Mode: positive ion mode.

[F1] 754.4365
(81.071,33)(C6H9+)  (83.050,41)(C5H7O+)
(91.055,20)(C7H7+)  (93.070,31)(C7H9+)
(95.086,56)(C7H11+)  (105.070,41)(C8H9+)
(107.086,51)(C8H11+)  (109.102,34)(C8H13+)
(111.044,33)(C6H7O2+)  (119.086,62)(C9H11+)
(121.101,37)(C9H13+)  (131.086,27)(C10H11+)
(133.101,47)(C10H13+)  (145.101,51)(C11H13+)
(147.117,28)(C11H15+)  (149.133,19)(C11H17+)
(159.117,39)(C12H15+)  (161.132,18)(C12H17+)
(163.148,18)(C12H19+)  (173.132,29)(C13H17+)
(175.148,26)(C13H19+)  (177.164,42)(C13H21+)
(187.148,64)(C14H19+)  (189.164,50)(C14H21+)
(201.164,56)(C15H21+)  (203.179,35)(C15H23+)
(205.158,28)(C14H21O+)  (213.163,30)(C16H21+)
(215.179,26)(C16H23+)  (219.174,27)(C15H23O+)
(235.169,23)(C15H23O2+)  (407.330,100)(C29H43O+)
(409.347,21)(C29H45O+)  (435.325,38)(C30H43O2+)
(453.336,65)(C30H45O3+)  (615.389,35)(C36H55O8+)
Interpretation: Likely formula C39H60O13 ([M+NH4]+, ion C39H64NO13+). Likely class: Prenol lipids. Collision energy 27.5.

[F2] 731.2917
(120.081,36)(C8H10N+)  (122.060,30)(C7H8NO+)
(136.076,33)(C8H10NO+)  (148.076,100)(C9H10NO+)
(152.070,23)(C8H10NO2+)  (166.086,21)(C9H12NO2+)
(172.039,21)(C10H6NO2+)  (190.050,23)(C10H8NO3+)
(204.065,32)(C11H10NO3+)  (211.122,22)(C14H15N2+)
(237.102,23)(C15H13N2O+)  (238.109,21)(C15H14N2O+•)
(251.118,32)(C16H15N2O+)  (263.118,28)(C17H15N2O+)
(267.112,28)(C16H15N2O2+)  (279.112,52)(C17H15N2O2+)
(281.128,18)(C17H17N2O2+)  (285.123,59)(C16H17N2O3+)
(291.113,22)(C18H15N2O2+)  (293.128,20)
(297.123,69)(C17H17N2O3+)  (309.123,31)(C18H17N2O3+)
(319.107,18)(C19H15N2O3+)  (321.123,23)(C19H17N2O3+)
(323.102,19)(C18H15N2O4+)  (325.118,20)(C18H17N2O4+)
(337.118,64)(C19H17N2O4+)  (448.186,27)(C25H26N3O5+)
(460.186,26)(C26H26N3O5+)  (535.194,31)(C25H31N2O11+)
(536.201,34)(C25H32N2O11+•)  (576.197,90)(C30H30N3O9+)
(577.200,18)  (608.224,23)(C31H34N3O10+)
(613.267,24)  (699.265,70)(C37H39N4O10+ loss of CH4O)
Interpretation: Likely formula C38H42N4O11 ([M+H]+, ion C38H43N4O11+). Likely class: Tetrapyrroles and derivatives. Collision energy 27.5.
Possible structures for C38H42N4O11 [M+H]+ (probability): C=CC1=C(C)C(Cc2[nH]c(C3c4[nH]c(Cc5[nH]c(C=O)c(C)c5CCOC(=O)CC(=O)O)c(C)c4C(=O)C3C(=O)OC)c(CCC(=O)O)c2C)NC1=O (in silico), p=7% | C=CC1=C(C)C(Cc2[nH]c(C3c4[nH]c(Cc5[nH]c(C=O)c(C)c5CCOC(=O)CC(=O)OC)c(C)c4C(=O)C3C(=O)O)c(CCC(=O)O)c2C)NC1=O (in silico), p=4% | something else, p=89%

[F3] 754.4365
(69.034,16)(C4H5O+)  (81.034,16)(C5H5O+)
(81.071,23)(C6H9+)  (83.050,14)(C5H7O+)
(85.029,37)(C4H5O2+)  (87.008,16)(C3H3O3+)
(93.070,25)(C7H9+)  (95.086,39)(C7H11+)
(97.029,21)(C5H5O2+)  (105.070,27)(C8H9+)
(107.086,35)(C8H11+)  (109.029,20)(C6H5O2+)
(109.101,22)(C8H13+)  (119.086,39)(C9H11+)
(121.101,21)(C9H13+)  (127.039,27)(C6H7O3+)
(133.101,30)(C10H13+)  (145.101,23)(C11H13+)
(147.117,33)(C11H15+)  (149.132,18)(C11H17+)
(159.117,22)(C12H15+)  (161.132,20)(C12H17+)
(163.148,15)(C12H19+)  (173.133,20)(C13H17+)
(175.148,31)(C13H19+)  (177.164,25)(C13H21+)
(187.148,31)(C14H19+)  (189.164,35)(C14H21+)
(201.164,26)(C15H21+)  (203.179,50)(C15H23+)
(205.159,45)(C14H21O+)  (249.185,15)(C16H25O2+)
(407.331,31)(C29H43O+)  (425.341,29)(C29H45O2+)
(435.326,17)(C30H43O2+)  (453.336,100)(C30H45O3+)
Interpretation: Likely formula C39H60O13 ([M+NH4]+, ion C39H64NO13+). Collision energy 27.5.

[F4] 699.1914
(69.034,1)  (81.034,4)
(85.029,1)  (89.039,8)(C7H5+)
(109.029,2)  (117.034,20)(C8H5O+)
(134.036,1)  (135.044,3)
(145.028,49)(C9H5O2+)  (146.032,1)
(149.060,7)(C9H9O2+)  (163.039,11)(C9H7O3+)
(177.055,100)(C10H9O3+)  (178.058,2)
(195.065,1)  (321.097,5)(C16H17O7+)
(339.108,4)
Interpretation: Tentative composition C34H35O16+. Collision energy 27.5.

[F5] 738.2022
(65.039,2)  (79.055,1)
(89.039,8)(C7H5+)  (91.055,1)
(93.034,3)  (107.049,4)(C7H7O+)
(111.044,9)(C6H7O2+)  (117.034,8)(C8H5O+)
(135.044,23)(C8H7O2+)  (139.039,16)(C7H7O3+)
(145.028,12)(C9H5O2+)  (163.039,100)(C9H7O3+)
(164.042,3)  (181.049,10)(C9H9O4+)
(205.065,1)  (223.075,1)
(233.061,1)  (245.081,2)
(251.070,3)  (269.080,2)
(279.067,3)  (297.075,5)(C17H13O5+)
(307.060,1)  (325.070,5)(C18H13O6+)
(343.081,4)(C18H15O7+)
Interpretation: Likely formula C36H32O16 ([M+NH4]+, ion C36H36NO16+). Collision energy 27.5.
Possible structures for C36H32O16 [M+NH4]+ (probability): O=C(O)C(Cc1ccc(O)c(O)c1)OC(=O)C1C(c2ccc(O)c(O)c2)C(C(=O)OC(Cc2ccc(O)c(O)c2)C(=O)O)C1c1ccc(O)c(O)c1, p=19% | Sagerinic acid, O=C(O)C(Cc1ccc(O)c(O)c1)OC(=O)C1C(C(=O)OC(Cc2ccc(O)c(O)c2)C(=O)O)C(c2ccc(O)c(O)c2)C1c1ccc(O)c(O)c1, p=15% | something else, p=66%

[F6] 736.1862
(65.039,9)(C5H5+)  (91.055,7)(C7H7+ benzyl/tropylium)
(93.034,18)(C6H5O+)  (107.049,17)(C7H7O+ hydroxybenzyl)
(111.044,52)(C6H7O2+)  (119.049,4)(C8H7O+)
(135.044,58)(C8H7O2+)  (137.023,4)(C7H5O3+)
(137.060,4)  (139.039,100)(C7H7O3+)
(163.039,28)(C9H7O3+ caffeoyl acylium)  (165.069,5)(C13H9+)
(181.049,72)(C9H9O4+)  (187.039,4)
(203.034,9)(C11H7O4+)  (205.065,4)(C15H9O+)
(221.060,22)(C15H9O2+)  (223.075,4)(C15H11O2+)
(225.054,10)(C14H9O3+)  (231.029,5)(C12H7O5+)
(239.070,8)  (249.055,27)(C16H9O3+)
(251.071,5)(C16H11O3+)  (253.049,9)(C15H9O4+)
(255.065,5)(C15H11O4+)  (267.065,16)(C16H11O4+)
(277.049,23)(C17H9O4+)  (279.064,6)
(281.045,9)(C16H9O5+)  (295.060,63)(C17H11O5+)
(305.045,6)  (313.070,8)(C17H13O6+)
(323.055,85)(C18H11O6+)  (341.065,8)(C18H13O7+)
(493.112,5)  (521.107,31)(C27H21O11+)
Interpretation: Neutral formula C36H30O16 ([M+NH4]+); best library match Salvianolic acid B, SMILES O=C(C=Cc1ccc(O)c2c1C(C(=O)OC(Cc1ccc(O)c(O)c1)C(=O)O)C(c1ccc(O)c(O)c1)O2)OC(Cc1ccc(O)c(O)c1)C(=O)O. No standard was run, so an isomer is possible. Compound class: Phenylpropanoids and polyketides > 2-arylbenzofuran flavonoids. Collision energy 27.5.

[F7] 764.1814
(111.045,7)(C6H7O2+)  (121.028,7)(C7H5O2+)
(123.044,8)(C7H7O2+)  (135.044,4)(C8H7O2+)
(137.024,12)(C7H5O3+)  (139.039,10)(C7H7O3+)
(149.023,10)(C8H5O3+)  (163.039,5)(C9H7O3+)
(177.018,13)(C9H5O4+)  (181.050,5)(C9H9O4+)
(209.044,6)(C10H9O5+)  (221.060,6)(C15H9O2+)
(249.055,8)(C16H9O3+)  (269.045,6)(C15H9O5+)
(277.049,5)  (295.058,14)
(297.091,5)(C21H13O2+)  (321.040,8)
(323.053,10)  (325.085,4)
(353.081,13)(C23H13O4+)  (359.093,6)(C22H15O5+)
(369.074,8)  (371.091,15)(C23H15O5+)
(381.076,12)  (387.085,5)
(397.070,6)  (399.086,40)(C24H15O6+)
(415.081,8)(C24H15O7+)  (443.076,8)(C25H15O8+)
(445.092,8)(C25H17O8+)  (461.086,22)(C25H17O9+)
(475.100,5)  (489.082,20)(C26H17O10+)
(521.108,100)(C27H21O11+)  (522.113,7)
Interpretation: Likely formula C37H30O17 ([M+NH4]+, ion C37H34NO17+). Collision energy 27.5.

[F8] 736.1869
(65.039,7)(C5H5+)  (89.039,4)(C7H5+)
(91.055,8)(C7H7+ benzyl/tropylium)  (93.034,14)(C6H5O+)
(107.049,14)(C7H7O+ hydroxybenzyl)  (111.044,39)(C6H7O2+)
(117.034,6)  (135.044,48)(C8H7O2+)
(137.023,4)(C7H5O3+)  (139.039,83)(C7H7O3+)
(145.028,7)  (163.039,68)(C9H7O3+ caffeoyl acylium)
(165.070,4)(C13H9+)  (181.049,56)(C9H9O4+)
(193.065,5)(C14H9O+)  (203.033,7)(C11H7O4+)
(221.060,23)(C15H9O2+)  (225.055,7)(C14H9O3+)
(231.028,4)(C12H7O5+)  (239.070,7)(C15H11O3+)
(249.055,27)(C16H9O3+)  (251.070,5)(C16H11O3+)
(253.049,6)  (267.065,13)(C16H11O4+)
(277.049,19)(C17H9O4+)  (279.065,6)
(281.044,8)(C16H9O5+)  (295.060,67)(C17H11O5+)
(297.074,4)  (305.045,5)
(313.071,6)(C17H13O6+)  (323.055,100)(C18H11O6+)
(324.058,4)  (341.066,8)(C18H13O7+)
(493.114,5)(C26H21O10+)  (521.107,22)(C27H21O11+)
Interpretation: Putatively Salvianolic acid B (C36H30O16, [M+NH4]+): O=C(C=Cc1ccc(O)c2c1C(C(=O)OC(Cc1ccc(O)c(O)c1)C(=O)O)C(c1ccc(O)c(O)c1)O2)OC(Cc1ccc(O)c(O)c1)C(=O)O. Collision energy 27.5.

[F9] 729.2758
(116.050,6)  (120.081,16)
(122.060,18)(C7H8NO+)  (136.076,18)(C8H10NO+)
(144.044,12)  (146.060,8)
(148.076,24)(C9H10NO+)  (162.055,6)
(172.039,54)(C10H6NO2+)  (190.050,16)(C10H8NO3+)
(204.065,100)(C11H10NO3+)  (225.102,11)
(227.118,19)(C14H15N2O+)  (253.096,7)
(269.128,14)  (271.107,9)(C15H15N2O3+)
(279.113,10)(C17H15N2O2+)  (287.139,19)(C16H19N2O3+)
(297.123,6)(C17H17N2O3+)  (339.134,30)(C19H19N2O4+)
(342.123,9)  (356.140,7)
(385.139,7)(C20H21N2O6+)  (398.149,17)(C24H20N3O3+)
(399.157,20)(C24H21N3O3+•)  (411.118,9)
(416.159,16)(C21H24N2O7+•)  (443.145,13)(C22H23N2O8+)
(446.171,9)(C25H24N3O5+)  (458.170,32)(C26H24N3O5+)
(490.197,9)(C27H28N3O6+)  (593.238,12)
(611.250,18)  (653.260,16)(C36H37N4O8+ loss of C2H4O3)
(655.238,8)  (697.250,57)(C37H37N4O10+ loss of CH4O)
Interpretation: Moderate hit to Sao-PxB, C=CC1=C(C)C(=Cc2[nH]c(C3c4[nH]c(Cc5[nH]c(C=O)c(C)c5CCOC(=O)CC(=O)O)c(C)c4C(=O)C3C(=O)OC)c(CCC(=O)O)c2C)NC1=O; C38H40N4O11 as [M+H]+. The formula is firmer than the structure. Collision energy 27.5.

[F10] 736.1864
(65.039,8)(C5H5+)  (91.055,7)(C7H7+ benzyl/tropylium)
(93.034,14)(C6H5O+)  (107.050,12)(C7H7O+ hydroxybenzyl)
(111.044,46)(C6H7O2+)  (135.044,53)(C8H7O2+)
(137.023,5)(C7H5O3+)  (137.059,4)
(139.039,100)(C7H7O3+)  (163.039,26)(C9H7O3+ caffeoyl acylium)
(165.069,5)(C13H9+)  (181.049,82)(C9H9O4+)
(203.034,11)(C11H7O4+)  (213.018,4)
(221.060,20)(C15H9O2+)  (223.075,4)(C15H11O2+)
(225.054,7)(C14H9O3+)  (231.028,9)(C12H7O5+)
(239.070,6)(C15H11O3+)  (249.055,25)(C16H9O3+)
(251.070,4)(C16H11O3+)  (253.049,7)
(267.065,15)(C16H11O4+)  (277.049,23)(C17H9O4+)
(279.065,7)(C17H11O4+)  (281.045,8)(C16H9O5+)
(295.060,74)(C17H11O5+)  (296.063,4)
(297.075,4)  (305.043,4)
(313.069,8)  (323.055,98)(C18H11O6+)
(324.059,6)  (341.065,10)(C18H13O7+)
(493.111,8)  (521.107,34)(C27H21O11+)
Interpretation: Level 2: Salvianolic acid B | C36H30O16 | [M+NH4]+ | C(Cc1ccc(O)c(O)c1)(OC(=O)C1c2c(C=CC(=O)OC(Cc3ccc(O)c(O)c3)C(=O)O)ccc(O)c2OC1c1ccc(O)c(O)c1)C(=O)O. Class: Phenylpropanoids and polyketides > 2-arylbenzofuran flavonoids. Collision energy 27.5.

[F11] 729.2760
(120.081,24)  (122.060,21)(C7H8NO+)
(136.076,16)(C8H10NO+)  (144.045,14)
(146.060,11)  (148.076,43)(C9H10NO+)
(172.039,52)(C10H6NO2+)  (190.049,23)
(204.066,100)(C11H10NO3+)  (225.102,16)
(227.117,19)(C14H15N2O+)  (253.098,18)
(264.088,10)  (269.128,22)(C16H17N2O2+)
(271.108,13)(C15H15N2O3+)  (279.112,15)
(285.125,11)(C16H17N2O3+)  (287.140,30)(C16H19N2O3+)
(339.135,28)(C19H19N2O4+)  (342.122,10)
(356.138,10)  (398.150,24)(C24H20N3O3+)
(399.156,31)(C21H23N2O6+)  (411.118,23)(C18H21NO10+•)
(416.160,22)(C24H22N3O4+)  (440.157,10)
(443.146,18)(C22H23N2O8+)  (446.171,15)(C25H24N3O5+)
(458.169,30)(C23H26N2O8+•)  (565.238,12)
(593.235,21)  (611.247,25)(C31H37N3O10+•)
(653.254,24)  (679.237,12)
(697.251,95)(C37H37N4O10+ loss of CH4O)  (698.246,11)
Interpretation: Formula C38H40N4O11, ion [M+H]+. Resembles Sao-PxB (C=CC1=C(C)C(=Cc2[nH]c(C3c4[nH]c(Cc5[nH]c(C=O)c(C)c5CCOC(=O)CC(=O)O)c(C)c4C(=O)C3C(=O)OC)c(CCC(=O)O)c2C)NC1=O) but not peak for peak; possibly an isomer. Collision energy 27.5.

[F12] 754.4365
(69.034,16)(C4H5O+)  (81.034,16)(C5H5O+)
(81.071,23)(C6H9+)  (83.050,14)(C5H7O+)
(85.029,37)(C4H5O2+)  (87.008,16)(C3H3O3+)
(93.070,25)(C7H9+)  (95.086,39)(C7H11+)
(97.029,21)(C5H5O2+)  (105.070,27)(C8H9+)
(107.086,35)(C8H11+)  (109.029,20)(C6H5O2+)
(109.101,22)(C8H13+)  (119.086,39)(C9H11+)
(121.101,21)(C9H13+)  (127.039,27)(C6H7O3+)
(133.101,30)(C10H13+)  (145.101,23)(C11H13+)
(147.117,33)(C11H15+)  (149.132,18)(C11H17+)
(159.117,22)(C12H15+)  (161.132,20)(C12H17+)
(163.148,15)(C12H19+)  (173.133,20)(C13H17+)
(175.148,31)(C13H19+)  (177.164,25)(C13H21+)
(187.148,31)(C14H19+)  (189.164,35)(C14H21+)
(201.164,26)(C15H21+)  (203.179,50)(C15H23+)
(205.159,45)(C14H21O+)  (249.185,15)(C16H25O2+)
(407.331,31)(C29H43O+)  (425.341,29)(C29H45O2+)
(435.326,17)(C30H43O2+)  (453.336,100)(C30H45O3+)
Interpretation: Likely formula C39H60O13 ([M+NH4]+, ion C39H64NO13+). Collision energy 27.5.

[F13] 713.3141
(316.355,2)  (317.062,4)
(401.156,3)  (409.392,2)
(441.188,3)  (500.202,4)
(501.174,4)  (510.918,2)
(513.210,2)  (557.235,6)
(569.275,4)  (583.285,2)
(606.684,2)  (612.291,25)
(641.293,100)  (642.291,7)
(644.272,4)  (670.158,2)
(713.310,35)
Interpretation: No annotation. Collision energy 27.5.

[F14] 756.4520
(55.055,19)(C4H7+)  (57.034,12)(C3H5O+)
(67.055,82)(C5H7+)  (69.071,25)(C5H9+)
(79.055,57)(C6H7+)  (81.070,93)(C6H9+)
(83.050,14)(C5H7O+)  (83.086,12)(C6H11+)
(91.055,58)(C7H7+)  (93.070,62)(C7H9+)
(95.050,14)(C6H7O+)  (95.086,28)(C7H11+)
(97.065,12)(C6H9O+)  (105.070,46)(C8H9+)
(107.086,53)(C8H11+)  (109.065,9)(C7H9O+)
(109.101,45)(C8H13+)  (117.070,13)(C9H9+)
(119.086,12)(C9H11+)  (121.101,19)(C9H13+)
(131.085,17)(C10H11+)  (133.101,70)(C10H13+)
(135.117,9)(C10H15+)  (149.132,21)(C11H17+)
(151.112,31)(C10H15O+)  (159.117,10)(C12H15+)
(184.073,16)(C9H12O4+•)  (253.143,100)(C14H21O4+)
(269.174,68)(C15H25O4+)  (273.185,26)(C18H25O2+)
(291.195,28)(C18H27O3+)  (347.221,10)
(365.232,25)(C21H33O5+)  (465.284,39)(C26H41O7+)
(541.351,13)  (559.362,75)(C33H51O7+)
Interpretation: Likely formula C39H62O13 ([M+NH4]+, ion C39H66NO13+). Collision energy 27.5.

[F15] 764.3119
(91.055,5)(C7H7+)  (95.050,4)
(103.055,18)(C8H7+)  (107.049,4)
(115.054,5)(C9H7+)  (117.070,4)
(118.042,4)  (119.050,6)(C8H7O+)
(131.049,33)(C9H7O+)  (133.029,4)(C8H5O2+)
(133.065,4)(C9H9O+)  (137.060,69)(C8H9O2+)
(145.065,4)  (147.044,7)(C9H7O2+)
(148.052,8)  (151.039,82)(C8H7O3+)
(161.059,5)(C10H9O2+)  (163.040,4)(C9H7O3+)
(163.075,23)(C10H11O2+)  (165.055,5)(C9H9O3+)
(167.070,9)(C9H11O3+)  (173.059,5)
(175.075,9)(C11H11O2+)  (179.070,6)(C10H11O3+)
(181.049,21)(C9H9O4+)  (187.076,5)(C12H11O2+)
(191.070,100)(C11H11O3+)  (203.070,6)(C12H11O3+)
(205.086,5)(C12H13O3+)  (209.080,5)(C11H13O4+)
(233.080,5)  (263.091,21)(C14H15O5+)
(327.122,4)  (355.117,10)(C20H19O6+)
(369.134,6)(C21H21O6+)  (387.143,49)(C21H23O7+)
Interpretation: Likely formula C37H46O16 ([M+NH4]+, ion C37H50NO16+). Likely class: Lignan glycosides. Collision energy 27.5.

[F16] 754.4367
(69.034,12)(C4H5O+)  (71.050,13)(C4H7O+)
(81.034,13)(C5H5O+)  (83.050,47)(C5H7O+)
(85.029,100)(C4H5O2+)  (87.008,11)(C3H3O3+)
(95.086,10)(C7H11+)  (97.029,11)(C5H5O2+)
(107.086,12)(C8H11+)  (109.029,13)(C6H5O2+)
(111.044,32)(C6H7O2+)  (119.086,15)(C9H11+)
(121.101,11)(C9H13+)  (127.039,21)(C6H7O3+)
(129.055,25)(C6H9O3+)  (133.101,13)(C10H13+)
(145.028,19)(C9H5O2+)  (145.049,9)(C6H9O4+)
(145.101,13)(C11H13+)  (147.117,10)(C11H15+)
(159.117,9)(C12H15+)  (171.065,91)(C8H11O4+)
(175.148,10)(C13H19+)  (177.055,54)(C10H9O3+)
(177.164,10)(C13H21+)  (187.148,17)(C14H19+)
(189.076,13)(C8H13O5+)  (189.164,14)(C14H21+)
(201.164,34)(C15H21+)  (203.179,15)(C15H23+)
(205.159,44)(C14H21O+)  (231.086,10)(C10H15O6+)
(381.118,10)(C18H21O9+)  (407.331,23)(C29H43O+)
(425.342,17)(C29H45O2+)  (453.336,12)(C30H45O3+)
Interpretation: Likely formula C39H60O13 ([M+NH4]+, ion C39H64NO13+). Likely class: Prenol lipids. Collision energy 27.5.

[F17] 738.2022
(65.039,1)  (79.055,1)
(89.039,7)(C7H5+)  (93.034,2)
(107.050,3)  (111.044,5)(C6H7O2+)
(117.034,8)(C8H5O+)  (135.044,20)(C8H7O2+)
(139.039,8)(C7H7O3+)  (145.028,12)(C9H5O2+)
(163.039,100)(C9H7O3+)  (164.042,2)
(181.049,6)(C9H9O4+)  (343.081,3)
Interpretation: Likely formula C36H32O16 ([M+NH4]+, ion C36H36NO16+). Collision energy 27.5.
Possible structures for C36H32O16 [M+NH4]+ (probability): O=C(O)C(Cc1ccc(O)c(O)c1)OC(=O)C1C(c2ccc(O)c(O)c2)C(C(=O)OC(Cc2ccc(O)c(O)c2)C(=O)O)C1c1ccc(O)c(O)c1, p=19% | Sagerinic acid, O=C(O)C(Cc1ccc(O)c(O)c1)OC(=O)C1C(C(=O)OC(Cc2ccc(O)c(O)c2)C(=O)O)C(c2ccc(O)c(O)c2)C1c1ccc(O)c(O)c1, p=15% | something else, p=66%

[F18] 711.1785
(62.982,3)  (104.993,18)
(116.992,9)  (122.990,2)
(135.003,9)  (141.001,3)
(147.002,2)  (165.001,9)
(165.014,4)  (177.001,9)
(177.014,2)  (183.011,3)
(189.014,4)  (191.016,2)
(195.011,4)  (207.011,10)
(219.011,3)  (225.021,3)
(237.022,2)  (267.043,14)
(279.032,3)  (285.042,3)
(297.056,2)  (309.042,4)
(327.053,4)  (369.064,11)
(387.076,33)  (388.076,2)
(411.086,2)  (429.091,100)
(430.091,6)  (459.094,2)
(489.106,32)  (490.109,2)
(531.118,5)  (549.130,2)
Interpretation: Unassigned. Collision energy 27.5.
